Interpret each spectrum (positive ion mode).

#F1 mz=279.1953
67.0550 11.7 (C5H7+) / 81.0705 16.9 (C6H9+ (C11H18O3 lost)) / 83.0861 8.9 (C6H11+ (C11H16O3 lost)) / 95.0861 22.9 (C7H11+ (C10H16O3 lost)) / 107.0859 10.9 (C8H11+ (C9H16O3 lost)) / 109.1016 15.9 (C8H13+ (C9H14O3 lost)) / 121.1014 13.2 (C9H13+ (C8H14O3 lost)) / 123.1170 10.1 (C9H15+ (C8H12O3 lost)) / 133.1013 8.9 (C10H13+ (C7H14O3 lost)) / 135.1169 11.4 (C10H15+ (C7H12O3 lost))
137.0962 12.9 (C9H13O+ (C8H14O2 lost)) / 145.1012 9.9 (C11H13+ (C6H14O3 lost)) / 201.1639 15.7 (C15H21+ (C2H6O3 lost)) / 216.2500 14.6 / 219.1743 38.3 (C15H23O+ (C2H4O2 lost)) / 229.1589 20.4 (C16H21O+ (CH6O2 lost)) / 247.1693 100.0 (C16H23O2+ (CH4O lost)) / 279.1954 50.9 (C17H27O3+ precursor)
The ion is C17H27O3+. It comes off at 592 s.

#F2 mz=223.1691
67.0549 10.3 (C5H7+ (C9H16O2 lost)) / 69.0706 9.3 (C5H9+ (C9H14O2 lost)) / 81.0705 17.2 (C6H9+ (C8H14O2 lost)) / 83.0498 13.8 (C5H7O+ (C9H16O lost)) / 93.0704 13.4 (C7H9+ (C7H14O2 lost)) / 95.0860 24.6 (C7H11+ (C7H12O2 lost)) / 107.0859 14.5 (C8H11+ (C6H12O2 lost)) / 109.1015 11.1 (C8H13+ (C6H10O2 lost)) / 111.0444 28.2 (C6H7O2+ (C8H16 lost)) / 121.1014 16.9 (C9H13+ (C5H10O2 lost))
125.0600 11.7 (C7H9O2+ (C7H14 lost)) / 129.0548 8.7 / 139.0754 9.1 (C8H11O2+ (C6H12 lost)) / 149.0234 13.5 / 163.1481 21.0 (C12H19+ (C2H4O2 lost)) / 187.1483 8.4 (C14H19+ (2 H2O lost)) / 205.1587 13.4 (C14H21O+ (H2O lost)) / 223.1692 100.0 (C14H23O2+ precursor)
The ion is C14H23O2+. It comes off at 593 s.

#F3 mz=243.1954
57.0707 18.3 (C4H9+ (C10H18O3 lost)) / 71.0498 16.6 (C4H7O+ (C10H20O2 lost)) / 81.0705 14.6 (C6H9+ (C8H18O3 lost)) / 83.0861 12.3 (C6H11+ (C8H16O3 lost)) / 85.0654 40.8 (C5H9O+ (C9H18O2 lost)) / 95.0860 33.0 (C7H11+ (C7H16O3 lost)) / 97.1017 10.8 (C7H13+ (C7H14O3 lost)) / 109.1015 36.0 (C8H13+ (C6H14O3 lost)) / 119.0857 8.9 (C9H11+ (C5H16O3 lost)) / 121.1013 8.6 (C9H13+ (C5H14O3 lost))
123.1171 8.7 (C9H15+ (C5H12O3 lost)) / 133.1013 13.1 (C10H13+ (C4H14O3 lost)) / 165.1639 21.2 (C12H21+ (C2H6O3 lost)) / 175.1481 31.7 (C13H19+ (CH8O3 lost)) / 183.1745 11.0 (C12H23O+ (C2H4O2 lost)) / 193.1587 15.3 (C13H21O+ (CH6O2 lost)) / 211.1693 12.5 (C13H23O2+ (CH4O lost)) / 229.1798 100.0 (C13H25O3+ (CH2 lost))
C14H27O3+; most likely C14H26O3 as [M+H]+. No structure assigned. It comes off at 593 s.
Candidates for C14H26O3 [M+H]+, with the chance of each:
methyl 11-oxotridecanoate, CCC(=O)CCCCCCCCCC(=O)OC: 14%
other: 86%

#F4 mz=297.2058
67.0549 28.6 (C5H7+) / 81.0705 45.9 (C6H9+) / 83.0861 26.9 (C6H11+) / 95.0860 55.4 (C7H11+) / 109.1015 62.5 (C8H13+ (C9H16O4 lost)) / 111.0445 29.2 (C6H7O2+ (C11H22O2 lost)) / 121.1015 40.9 (C9H13+ (C8H16O4 lost)) / 123.1171 41.1 (C9H15+ (C8H14O4 lost)) / 135.1169 45.0 (C10H15+ (C7H14O4 lost)) / 149.0962 32.8 (C10H13O+ (C7H16O3 lost))
195.1380 88.0 (C12H19O2+ (C5H10O2 lost)) / 201.1638 33.9 (C15H21+ (C2H8O4 lost)) / 219.1743 44.0 (C15H23O+ (C2H6O3 lost)) / 223.1691 45.3 (C14H23O2+ (C3H6O2 lost)) / 247.1692 59.3 (C16H23O2+ (CH6O2 lost)) / 255.1591 42.3 (C14H23O4+ (C3H6 lost)) / 265.1799 100.0 (C16H25O3+ (CH4O lost)) / 297.2060 86.4 (C17H29O4+ precursor)
The ion is C17H29O4+. It comes off at 594 s.

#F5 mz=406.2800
81.0705 14.8 (C6H9+) / 83.0861 16.1 (C6H11+) / 95.0860 18.0 (C7H11+) / 97.1017 44.8 (C7H13+) / 109.1016 26.4 (C8H13+) / 125.0963 76.0 (C8H13O+) / 133.1011 14.9 (C10H13+) / 155.1069 38.1 (C9H15O2+) / 157.1223 84.0 (C9H17O2+) / 165.0910 18.4 (C10H13O2+)
173.1173 100.0 (C9H17O3+) / 179.1066 27.2 (C11H15O2+) / 187.1329 34.4 (C10H19O3+) / 201.1121 17.5 (C10H17O4+) / 229.1433 17.5 (C12H21O4+ (C8H19NO3 lost)) / 233.1388 39.5 (C11H21O5+ (C9H19NO2 lost)) / 243.1600 15.8 (C13H23O4+ (C7H17NO3 lost)) / 357.2067 15.9
C20H40NO7+; most likely C20H36O7 as [M+NH4]+. No structure assigned. It comes off at 596 s.

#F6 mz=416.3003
81.0706 10.4 (C6H9+) / 95.0861 10.2 (C7H11+) / 109.1016 9.4 (C8H13+) / 111.0444 8.3 (C6H7O2+) / 121.1014 9.7 (C9H13+) / 126.0222 8.8 / 135.1169 13.0 (C10H15+) / 193.1223 9.1 (C12H17O2+) / 207.1377 5.9 (C13H19O2+) / 209.1174 7.2 (C12H17O3+)
216.1985 18.7 / 227.1280 8.9 (C12H19O4+ (C10H23NO2 lost)) / 289.2161 44.2 (C19H29O2+ (C3H13NO4 lost)) / 299.2008 6.2 (C20H27O2+ (C2H15NO4 lost)) / 317.2114 18.4 (C20H29O3+ (C2H13NO3 lost)) / 335.2217 100.0 (C20H31O4+ (C2H11NO2 lost)) / 349.2371 10.2 (C21H33O4+ (CH9NO2 lost)) / 367.2480 28.2 (C21H35O5+ (CH7NO lost))
C22H42NO6+; most likely C22H38O6 as [M+NH4]+. No structure assigned. It comes off at 597 s.

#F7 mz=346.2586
83.0862 19.7 (C6H11+) / 95.0861 18.6 (C7H11+) / 109.1015 15.7 (C8H13+) / 177.1638 15.4 (C13H21+ (C5H15NO5 lost)) / 189.1124 15.6 (C9H17O4+ (C9H19NO lost)) / 201.1638 26.0 (C15H21+ (C3H15NO5 lost)) / 217.1331 15.1 / 219.1745 38.7 (C15H23O+ (C3H13NO4 lost)) / 223.1115 23.1 / 237.1852 20.7 (C15H25O2+ (C3H11NO3 lost))
247.1692 24.5 (C16H23O2+ (C2H13NO3 lost)) / 251.2006 100.0 (C16H27O2+ (C2H9NO3 lost)) / 265.1223 61.9 / 265.1798 47.1 (C16H25O3+ (C2H11NO2 lost)) / 279.1955 19.0 (C17H27O3+ (CH9NO2 lost)) / 283.1904 65.5 (C16H27O4+ (C2H9NO lost)) / 297.1485 47.2 / 297.2059 57.5 (C17H29O4+ (CH7NO lost))
C18H36NO5+; most likely C18H32O5 as [M+NH4]+. No structure assigned. It comes off at 598 s.

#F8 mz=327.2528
67.0550 20.6 (C5H7+) / 81.0705 47.2 (C6H9+) / 83.0861 21.8 (C6H11+) / 93.0704 31.7 (C7H9+) / 95.0860 39.5 (C7H11+) / 107.0860 26.3 (C8H11+) / 109.1015 30.7 (C8H13+) / 121.1015 54.2 (C9H13+) / 133.1013 27.4 (C10H13+ (C9H22O4 lost)) / 135.1168 32.5 (C10H15+ (C9H20O4 lost))
147.1169 33.4 (C11H15+ (C8H20O4 lost)) / 165.1274 21.3 (C11H17O+ (C8H18O3 lost)) / 235.1692 31.2 / 263.1644 83.0 / 263.2004 100.0 (C17H27O2+ (C2H8O2 lost)) / 277.2165 30.6 (C18H29O2+ (CH6O2 lost)) / 295.1902 70.3 / 295.2268 38.9 (C18H31O3+ (CH4O lost))
C19H35O4+; most likely C19H34O4 as [M+H]+. No structure assigned. It comes off at 600 s.

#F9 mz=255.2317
57.0707 50.6 (C4H9+ (C12H22O2 lost)) / 69.0706 78.9 (C5H9+ (C11H22O2 lost)) / 71.0862 36.8 (C5H11+ (C11H20O2 lost)) / 81.0705 65.6 (C6H9+ (C10H22O2 lost)) / 83.0861 81.4 (C6H11+ (C10H20O2 lost)) / 95.0860 100.0 (C7H11+ (C9H20O2 lost)) / 97.1017 57.9 (C7H13+ (C9H18O2 lost)) / 107.0859 42.1 (C8H11+ (C8H20O2 lost)) / 109.1016 52.5 (C8H13+ (C8H18O2 lost)) / 121.1014 84.1 (C9H13+ (C7H18O2 lost))
135.1169 48.2 (C10H15+ (C6H16O2 lost)) / 141.0005 69.1 / 149.1325 43.6 / 158.0271 72.8 / 177.1638 90.4 (C13H21+ (C3H10O2 lost)) / 214.0894 51.2 / 219.2107 37.3 (C16H27+ (2 H2O lost)) / 223.1690 44.1
The ion is C16H31O2+. It comes off at 601 s.

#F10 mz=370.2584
95.0860 83.7 (C7H11+) / 107.0861 22.7 (C8H11+) / 109.1015 20.6 (C8H13+) / 119.0858 19.9 (C9H11+) / 121.1013 37.2 (C9H13+) / 133.1012 20.3 (C10H13+) / 135.1171 20.2 (C10H15+) / 243.1745 32.4 (C17H23O+ (C3H13NO4 lost)) / 261.1852 20.7 (C17H25O2+ (C3H11NO3 lost)) / 271.1697 49.4 (C18H23O2+ (C2H13NO3 lost))
275.2003 100.0 (C18H27O2+ (C2H9NO3 lost)) / 289.1798 33.5 (C18H25O3+ (C2H11NO2 lost)) / 301.7021 22.9 / 303.1956 97.5 (C19H27O3+ (CH9NO2 lost)) / 321.2062 72.2 (C19H29O4+ (CH7NO lost)) / 329.1723 21.1 / 329.2096 30.4 / 353.2327 32.8 (C20H33O5+ (NH3 lost))
The ion is C20H36NO5+. It comes off at 601 s.

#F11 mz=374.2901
81.0705 30.4 (C6H9+) / 95.0861 32.0 (C7H11+) / 109.1015 32.9 (C8H13+) / 123.1170 25.7 (C9H15+) / 149.0597 21.7 (C9H9O2+) / 185.0812 23.1 (C9H13O4+ (C11H27NO lost)) / 261.2209 22.4 (C18H29O+ (C2H11NO4 lost)) / 275.1635 18.8 / 279.2320 53.5 (C18H31O2+ (C2H9NO3 lost)) / 289.2159 53.2 (C19H29O2+ (CH11NO3 lost))
293.1750 20.1 / 293.2113 20.4 (C18H29O3+ (C2H11NO2 lost)) / 293.2471 27.3 / 307.1913 19.8 / 307.2266 100.0 (C19H31O3+ (CH9NO2 lost)) / 311.2588 17.4 (C19H35O3+ (CH5NO2 lost)) / 325.2374 57.9 (C19H33O4+ (CH7NO lost)) / 339.2528 43.8 (C20H35O4+ (H2O + NH3 lost))
C20H40NO5+; most likely C20H36O5 as [M+NH4]+. No structure assigned. It comes off at 602 s.

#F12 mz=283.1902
81.0705 16.8 (C6H9+) / 83.0861 9.5 (C6H11+) / 93.0705 9.3 (C7H9+ (C9H18O4 lost)) / 95.0861 25.6 (C7H11+ (C9H16O4 lost)) / 97.0653 12.6 (C6H9O+ (C10H18O3 lost)) / 107.0860 10.0 (C8H11+ (C8H16O4 lost)) / 109.1015 12.9 (C8H13+ (C8H14O4 lost)) / 113.0600 13.3 (C6H9O2+ (C10H18O2 lost)) / 121.1014 13.7 (C9H13+ (C7H14O4 lost)) / 125.0599 14.6 (C7H9O2+ (C9H18O2 lost))
135.1170 13.0 (C10H15+ (C6H12O4 lost)) / 177.1638 14.4 (C13H21+ (C3H6O4 lost)) / 195.1744 100.0 (C13H23O+ (C3H4O3 lost)) / 209.1902 10.8 (C14H25O+ (C2H2O3 lost)) / 237.1849 24.4 (C15H25O2+ (CH2O2 lost)) / 247.1692 9.9 (C16H23O2+ (2 H2O lost)) / 265.1798 88.0 (C16H25O3+ (H2O lost)) / 283.1902 98.6 (C16H27O4+ precursor)
The ion is C16H27O4+. It comes off at 603 s.

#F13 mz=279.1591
57.0706 6.8 (C4H9+) / 67.0548 3.3 / 69.0706 3.4 / 71.0862 7.9 (C5H11+) / 81.0704 6.6 (C6H9+ (C10H14O4 lost)) / 95.0860 8.8 (C7H11+ (C9H12O4 lost)) / 107.0860 3.3 / 109.1015 8.4 (C8H13+ (C8H10O4 lost)) / 121.1014 4.0 / 123.1170 4.4 (C9H15+ (C7H8O4 lost))
135.1168 3.7 / 149.0234 100.0 (C8H5O3+ (C8H18O lost)) / 159.1168 3.2 / 167.0339 9.5 (C8H7O4+ (C8H16 lost)) / 219.1742 4.4 / 247.1692 14.6 / 261.1854 4.3 / 279.1602 4.9 (C16H23O4+ precursor)
C16H23O4+; most likely C16H22O4 as [M+H]+. No structure assigned. Class: Benzene and substituted derivatives. It comes off at 604 s.
Candidates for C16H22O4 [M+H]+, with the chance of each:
MEHP, CCCCC(CC)COC(=O)c1ccccc1C(=O)O: 18%
Octyl hydrogen phthalate, CCCCCCCCOC(=O)c1ccccc1C(=O)O: 10%
Dibutyl phthalate, CCCCOC(=O)c1ccccc1C(=O)OCCCC: 10%
2-octan-2-yloxycarbonylbenzoic acid, CCCCCCC(C)OC(=O)c1ccccc1C(=O)O: 4%
other: 58%

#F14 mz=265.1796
67.0550 24.0 (C5H7+ (C11H18O3 lost)) / 69.0706 14.6 (C5H9+ (C11H16O3 lost)) / 81.0705 49.0 (C6H9+ (C10H16O3 lost)) / 93.0703 18.2 (C7H9+ (C9H16O3 lost)) / 95.0861 57.4 (C7H11+ (C9H14O3 lost)) / 97.0653 20.1 (C6H9O+ (C10H16O2 lost)) / 107.0859 18.4 (C8H11+ (C8H14O3 lost)) / 109.1016 36.1 (C8H13+ (C8H12O3 lost)) / 113.0600 13.0 (C6H9O2+ (C10H16O lost)) / 121.1013 25.5 (C9H13+ (C7H12O3 lost))
123.1170 24.4 (C9H15+ (C7H10O3 lost)) / 125.0600 18.5 (C7H9O2+ (C9H16O lost)) / 135.1170 21.6 (C10H15+ (C6H10O3 lost)) / 149.0961 13.0 (C10H13O+ (C6H12O2 lost)) / 195.1745 39.9 (C13H23O+ (C3H2O2 lost)) / 237.1848 19.3 (C15H25O2+ (CO lost)) / 247.1690 13.2 (C16H23O2+ (H2O lost)) / 265.1799 100.0 (C16H25O3+ precursor)
The ion is C16H25O3+. Possibly an in-source product of F12. It comes off at 604 s.

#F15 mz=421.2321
141.0886 0.9 (C6H14NaO2+) / 146.9818 16.3 (C2H5NaO4P+) / 188.0084 0.7 / 203.0445 4.1 (C6H13NaO4P+) / 215.1082 7.6 / 221.0549 6.1 (C6H15NaO5P+) / 301.6866 1.0 / 321.1216 0.6 / 321.1437 19.6 (C12H27NaO6P+ (C6H12O lost)) / 421.2320 100.0 (C18H39NaO7P+ precursor)
C18H39NaO7P+; most likely C18H39O7P as [M+Na]+. No structure assigned. It comes off at 604 s.
Candidates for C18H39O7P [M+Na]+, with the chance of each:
Tri(butoxyethyl)phosphate, CCCCOCCOP(=O)(OCCOCCCC)OCCOCCCC: 17%
other: 83%

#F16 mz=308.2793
57.0707 16.3 (C4H9+) / 71.0862 22.6 (C5H11+) / 85.1018 27.6 (C6H13+) / 89.0603 100.0 / 99.1173 3.1 / 107.0706 5.5 (C4H11O3+) / 130.0865 5.4 / 133.0860 29.1 / 141.1640 2.6 / 151.0966 85.3 (C6H15O4+ (C10H23N lost))
220.9764 4.2 / 229.2161 4.1 (C14H29O2+ (C2H9NO2 lost)) / 291.2528 53.5 (C16H35O4+ (NH3 lost))
C16H38NO4+; most likely C16H34O4 as [M+NH4]+. No structure assigned. Class: Organooxygen compounds. It comes off at 605 s.
Candidates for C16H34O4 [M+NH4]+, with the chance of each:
2-[2-(2-decoxyethoxy)ethoxy]ethanol, CCCCCCCCCCOCCOCCOCCO: 49%
2-[2-[2-(8-methylnonoxy)ethoxy]ethoxy]ethanol, CC(C)CCCCCCCOCCOCCOCCO: 14%
2-[2-[2-(3-methylnonoxy)ethoxy]ethoxy]ethanol, CCCCCCC(C)CCOCCOCCOCCO: 6%
2-[2-[2-(7-methylnonoxy)ethoxy]ethoxy]ethanol, CCC(C)CCCCCCOCCOCCOCCO: 4%
other: 27%

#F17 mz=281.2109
81.0705 4.8 (C6H9+) / 95.0860 5.3 (C7H11+ (C10H18O3 lost)) / 109.1015 4.9 (C8H13+ (C9H16O3 lost)) / 133.1013 5.9 (C10H13+ (C7H16O3 lost)) / 135.1169 8.1 (C10H15+ (C7H14O3 lost)) / 137.0962 7.3 (C9H13O+ (C8H16O2 lost)) / 147.1168 6.0 (C11H15+ (C6H14O3 lost)) / 151.1118 6.1 (C10H15O+ (C7H14O2 lost)) / 203.1796 8.8 (C15H23+ (C2H6O3 lost)) / 207.1380 10.1 (C13H19O2+ (C4H10O lost))
213.1638 5.2 (C16H21+ (CH8O3 lost)) / 215.9418 6.0 / 221.1900 24.9 (C15H25O+ (C2H4O2 lost)) / 231.1744 6.8 (C16H23O+ (CH6O2 lost)) / 249.1487 31.5 / 249.1849 100.0 (C16H25O2+ (CH4O lost)) / 263.2007 7.7 (C17H27O2+ (H2O lost)) / 281.2109 24.3 (C17H29O3+ precursor)
The ion is C17H29O3+. It comes off at 605 s.

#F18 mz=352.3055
57.0707 23.1 (C4H9+) / 71.0862 24.6 (C5H11+) / 73.0655 4.5 (C4H9O+) / 83.0862 5.6 (C6H11+) / 85.1018 26.9 (C6H13+) / 89.0603 100.0 / 99.1172 3.8 / 107.0707 6.0 (C4H11O3+) / 130.0865 11.1 / 133.0860 48.0
151.0968 4.6 (C6H15O4+) / 177.1123 12.0 / 195.1227 52.3 (C8H19O5+ (C10H23N lost)) / 220.9652 10.1 / 220.9798 4.1 / 229.2165 5.8 / 311.1618 3.9 / 335.2790 99.7 (C18H39O5+ (NH3 lost))
C18H42NO5+; most likely C18H38O5 as [M+NH4]+. No structure assigned. Class: Organooxygen compounds. It comes off at 605 s.
Candidates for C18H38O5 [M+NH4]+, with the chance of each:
2-[2-[2-(2-decoxyethoxy)ethoxy]ethoxy]ethanol, CCCCCCCCCCOCCOCCOCCOCCO: 37%
2-[2-[2-[2-(8-methylnonoxy)ethoxy]ethoxy]ethoxy]ethanol, CC(C)CCCCCCCOCCOCCOCCOCCO: 5%
other: 58%

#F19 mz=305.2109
81.0700 3.7 / 93.0705 3.2 / 95.0860 4.7 (C7H11+) / 105.0703 4.6 (C8H9+) / 107.0859 3.9 / 109.1016 4.7 (C8H13+ (C11H16O3 lost)) / 119.0858 20.9 (C9H11+ (C10H18O3 lost)) / 133.1013 10.5 (C10H13+ (C9H16O3 lost)) / 143.0857 3.6 / 147.1170 4.4 (C11H15+ (C8H14O3 lost))
161.0961 14.8 (C11H13O+ (C8H16O2 lost)) / 175.1116 3.5 / 185.1324 3.1 / 245.1900 17.3 (C17H25O+ (C2H4O2 lost)) / 255.1744 5.9 (C18H23O+ (CH6O2 lost)) / 273.1848 100.0 (C18H25O2+ (CH4O lost)) / 287.2005 3.7 / 305.2111 27.7 (C19H29O3+ precursor)
The ion is C19H29O3+. It comes off at 606 s.
Candidates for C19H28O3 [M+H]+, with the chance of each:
CCC=CC=C1C(=O)C=CC1CCCCCCCC(=O)OC: 15%
CCC1C=CC(=O)C1=CC=CCCCCCCCC(=O)OC: 3%
other: 82%

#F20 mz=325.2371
69.0706 12.0 (C5H9+) / 81.0705 23.5 (C6H9+) / 93.0704 14.9 (C7H9+) / 95.0860 48.6 (C7H11+) / 99.0810 12.6 (C6H11O+) / 107.0860 13.1 (C8H11+) / 109.1016 25.3 (C8H13+) / 119.0857 14.9 (C9H11+) / 121.1014 17.1 (C9H13+) / 133.1013 13.8 (C10H13+ (C9H20O4 lost))
137.0963 24.8 (C9H13O+ (C10H20O3 lost)) / 151.1118 27.5 (C10H15O+ (C9H18O3 lost)) / 155.1067 33.1 (C9H15O2+ (C10H18O2 lost)) / 275.2007 44.5 (C18H27O2+ (CH6O2 lost)) / 293.2110 100.0 (C18H29O3+ (CH4O lost)) / 293.2469 11.9 / 307.2265 21.8 (C19H31O3+ (H2O lost)) / 311.2218 15.7 (C18H31O4+ (CH2 lost))
The ion is C19H33O4+. It comes off at 606 s.

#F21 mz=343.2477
67.0549 24.7 (C5H7+) / 81.0705 56.3 (C6H9+) / 95.0860 62.7 (C7H11+) / 109.1015 61.5 (C8H13+) / 121.1014 36.8 (C9H13+) / 123.1171 29.0 (C9H15+) / 133.1013 25.6 (C10H13+) / 135.1169 31.9 (C10H15+) / 139.0754 21.3 (C8H11O2+) / 151.1118 20.5 (C10H15O+ (C9H20O4 lost))
153.0911 31.6 (C9H13O2+ (C10H22O3 lost)) / 215.1794 64.9 (C16H23+ (C3H12O5 lost)) / 215.9587 23.4 / 233.1900 58.3 (C16H25O+ (C3H10O4 lost)) / 261.1849 53.4 (C17H25O2+ (C2H10O3 lost)) / 265.2162 100.0 (C17H29O2+ (C2H6O3 lost)) / 279.1955 86.3 (C17H27O3+ (C2H8O2 lost)) / 311.2215 25.0 (C18H31O4+ (CH4O lost))
C19H35O5+; most likely C19H34O5 as [M+H]+. No structure assigned. Class: Fatty Acyls. It comes off at 608 s.

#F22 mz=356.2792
57.0707 25.7 (C4H9+) / 89.0603 17.9 / 93.0704 2.8 / 121.0650 31.0 (C8H9O+) / 133.0861 10.3 / 139.0755 4.8 (C8H11O2+) / 165.0911 28.3 (C10H13O2+ (C10H25NO2 lost)) / 209.1174 3.0 / 218.9103 3.8 / 227.1277 100.0 (C12H19O4+ (C8H19N lost))
The ion is C20H38NO4+. Class: Benzene and substituted derivatives. It comes off at 608 s.

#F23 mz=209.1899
69.0706 4.9 (C5H9+ (C9H16O lost)) / 81.0705 5.0 (C6H9+ (C8H16O lost)) / 83.0498 8.1 (C5H7O+ (C9H18 lost)) / 83.0861 4.7 (C6H11+ (C8H14O lost)) / 93.0704 3.7 (C7H9+ (C7H16O lost)) / 95.0861 10.6 (C7H11+ (C7H14O lost)) / 97.0653 3.8 (C6H9O+ (C8H16 lost)) / 107.0859 3.6 (C8H11+ (C6H14O lost)) / 109.1016 5.3 (C8H13+ (C6H12O lost)) / 111.0808 8.6 (C7H11O+ (C7H14 lost))
121.1014 5.2 (C9H13+ (C5H12O lost)) / 125.0964 8.6 (C8H13O+ (C6H12 lost)) / 135.1170 7.7 (C10H15+ (C4H10O lost)) / 149.1326 4.6 (C11H17+ (C3H8O lost)) / 153.1275 12.7 (C10H17O+ (C4H8 lost)) / 167.1431 15.5 (C11H19O+ (C3H6 lost)) / 191.1795 8.6 (C14H23+ (H2O lost)) / 209.1900 100.0 (C14H25O+ precursor)
The ion is C14H25O+. It comes off at 609 s.

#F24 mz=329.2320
81.0705 79.1 (C6H9+) / 95.0860 89.3 (C7H11+) / 109.1016 81.2 (C8H13+) / 121.1014 61.2 (C9H13+) / 133.1014 37.3 (C10H13+ (C8H20O5 lost)) / 135.1168 42.0 (C10H15+ (C8H18O5 lost)) / 153.0911 40.5 (C9H13O2+ (C9H20O3 lost)) / 215.1795 57.7 (C16H23+ (C2H10O5 lost)) / 233.1901 49.5 (C16H25O+ (C2H8O4 lost)) / 237.1846 41.9 (C15H25O2+ (C3H8O3 lost))
247.1695 50.6 (C16H23O2+ (C2H10O3 lost)) / 251.2006 37.5 (C16H27O2+ (C2H6O3 lost)) / 261.1849 51.0 (C17H25O2+ (CH8O3 lost)) / 265.1799 54.3 (C16H25O3+ (C2H8O2 lost)) / 265.2161 63.2 (C17H29O2+ (CH2O2 + H2O lost)) / 279.1954 100.0 (C17H27O3+ (CH6O2 lost)) / 283.1903 56.1 (C16H27O4+ (C2H6O lost)) / 297.1850 54.0
C18H33O5+; most likely C18H32O5 as [M+H]+. No structure assigned. It comes off at 609 s.

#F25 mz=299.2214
69.0706 9.3 (C5H9+) / 81.0705 11.7 (C6H9+) / 83.0861 12.0 (C6H11+) / 93.0704 12.7 (C7H9+) / 95.0860 12.8 (C7H11+) / 97.1016 9.8 (C7H13+) / 107.0860 11.0 (C8H11+ (C9H20O4 lost)) / 109.1016 10.2 (C8H13+ (C9H18O4 lost)) / 121.1014 20.5 (C9H13+ (C8H18O4 lost)) / 133.1013 13.9 (C10H13+ (C7H18O4 lost))
135.1169 10.6 (C10H15+ (C7H16O4 lost)) / 147.1169 15.3 (C11H15+ (C6H16O4 lost)) / 203.1795 22.5 (C15H23+ (C2H8O4 lost)) / 213.1639 9.6 (C16H21+ (CH10O4 lost)) / 221.1900 17.8 (C15H25O+ (C2H6O3 lost)) / 249.1849 55.8 (C16H25O2+ (CH6O2 lost)) / 267.1956 13.9 (C16H27O3+ (CH4O lost)) / 285.2060 100.0 (C16H29O4+ (CH2 lost))
The ion is C17H31O4+. It comes off at 610 s.

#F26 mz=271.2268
69.0706 32.3 (C5H9+) / 81.0705 24.6 (C6H9+ (C10H22O3 lost)) / 83.0861 30.4 (C6H11+ (C10H20O3 lost)) / 85.1018 16.4 (C6H13+ (C10H18O3 lost)) / 95.0861 43.1 (C7H11+ (C9H20O3 lost)) / 97.1017 49.2 (C7H13+ (C9H18O3 lost)) / 109.1016 100.0 (C8H13+ (C8H18O3 lost)) / 111.1171 16.3 (C8H15+ (C8H16O3 lost)) / 113.0964 21.7 (C7H13O+ (C9H18O2 lost)) / 123.1171 68.1 (C9H15+ (C7H16O3 lost))
133.1014 14.0 (C10H13+ (C6H18O3 lost)) / 137.1326 36.2 (C10H17+ (C6H14O3 lost)) / 193.1952 41.4 (C14H25+ (C2H6O3 lost)) / 203.1796 17.0 (C15H23+ (CH8O3 lost)) / 216.0034 20.7 / 216.0168 16.2 / 221.1901 13.6 (C15H25O+ (CH6O2 lost)) / 271.2269 32.5 (C16H31O3+ precursor)
The ion is C16H31O3+. It comes off at 611 s.

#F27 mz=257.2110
67.0549 11.5 (C5H7+ (C10H22O3 lost)) / 69.0706 15.3 (C5H9+ (C10H20O3 lost)) / 81.0705 29.2 (C6H9+ (C9H20O3 lost)) / 83.0861 36.6 (C6H11+ (C9H18O3 lost)) / 95.0860 53.4 (C7H11+ (C8H18O3 lost)) / 97.1017 29.0 (C7H13+ (C8H16O3 lost)) / 109.1015 64.3 (C8H13+ (C7H16O3 lost)) / 123.1170 37.1 (C9H15+ (C6H14O3 lost)) / 133.1013 11.6 (C10H13+ (C5H16O3 lost)) / 137.1326 13.9 (C10H17+ (C5H12O3 lost))
179.1795 32.5 (C13H23+ (C2H6O3 lost)) / 189.1638 26.1 (C14H21+ (CH8O3 lost)) / 197.1325 13.6 / 207.1744 15.5 (C14H23O+ (CH6O2 lost)) / 216.7979 21.0 / 225.1846 12.8 (C14H25O2+ (CH4O lost)) / 229.1589 17.5 / 243.1956 100.0 (C14H27O3+ (CH2 lost))
C15H29O3+; most likely C15H28O3 as [M+H]+. No structure assigned. It comes off at 612 s.
Candidates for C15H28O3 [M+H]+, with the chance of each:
methyl 12-oxotetradecanoate, CCC(=O)CCCCCCCCCCC(=O)OC: 15%
other: 85%

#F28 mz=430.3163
81.0705 14.3 (C6H9+) / 95.0861 14.7 (C7H11+) / 109.1016 14.4 (C8H13+) / 121.1014 14.5 (C9H13+) / 135.1170 11.5 (C10H15+) / 149.1330 10.9 (C11H17+) / 162.0222 9.9 / 207.1387 10.4 (C13H19O2+) / 220.9703 13.7 / 285.2210 9.7 (C20H29O+ (C3H15NO5 lost))
303.2319 59.9 (C20H31O2+ (C3H13NO4 lost)) / 313.2161 17.1 (C21H29O2+ (C2H15NO4 lost)) / 321.2425 10.7 (C20H33O3+ (C3H11NO3 lost)) / 331.2267 81.6 (C21H31O3+ (C2H13NO3 lost)) / 335.2583 11.9 (C21H35O3+ (C2H9NO3 lost)) / 349.2375 100.0 (C21H33O4+ (C2H11NO2 lost)) / 363.2531 46.0 (C22H35O4+ (CH9NO2 lost)) / 381.2636 43.5 (C22H37O5+ (CH7NO lost))
The ion is C23H44NO6+. It comes off at 614 s.

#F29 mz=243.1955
57.0707 21.5 (C4H9+ (C10H18O3 lost)) / 69.0706 18.9 (C5H9+ (C9H18O3 lost)) / 71.0862 35.1 (C5H11+ (C9H16O3 lost)) / 81.0705 22.6 (C6H9+ (C8H18O3 lost)) / 83.0862 24.9 (C6H11+ (C8H16O3 lost)) / 85.0654 39.9 (C5H9O+ (C9H18O2 lost)) / 95.0861 47.6 (C7H11+ (C7H16O3 lost)) / 97.1018 34.2 (C7H13+ (C7H14O3 lost)) / 99.0810 43.7 (C6H11O+ (C8H16O2 lost)) / 109.1016 41.5 (C8H13+ (C6H14O3 lost))
123.1172 24.9 (C9H15+ (C5H12O3 lost)) / 133.1015 16.1 (C10H13+ (C4H14O3 lost)) / 147.1168 16.2 (C11H15+ (C3H12O3 lost)) / 179.1795 18.7 / 189.1640 42.1 (C14H21+ (3 H2O lost)) / 197.1904 17.9 (C13H25O+ (CH2O2 lost)) / 207.1748 19.8 (C14H23O+ (2 H2O lost)) / 243.1959 100.0 (C14H27O3+ precursor)
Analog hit: 9,10-Dihydroxystearic acid | CCCCCCCCC(O)C(O)CCCCCCCC(=O)O | [M+H-H2O]+ | delta -56.0626 | -C4H8. Ion formula C14H27O3+. The link is tentative. May be an in-source fragment of F27. It comes off at 616 s.

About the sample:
Study organism: Synechococcus and Environmental
Mass spectrometer: Q-Exactive HF
Preparation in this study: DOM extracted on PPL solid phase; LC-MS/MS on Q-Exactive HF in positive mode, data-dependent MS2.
Run details: method: Q-Exactive HF, positive mode, MS2
Title: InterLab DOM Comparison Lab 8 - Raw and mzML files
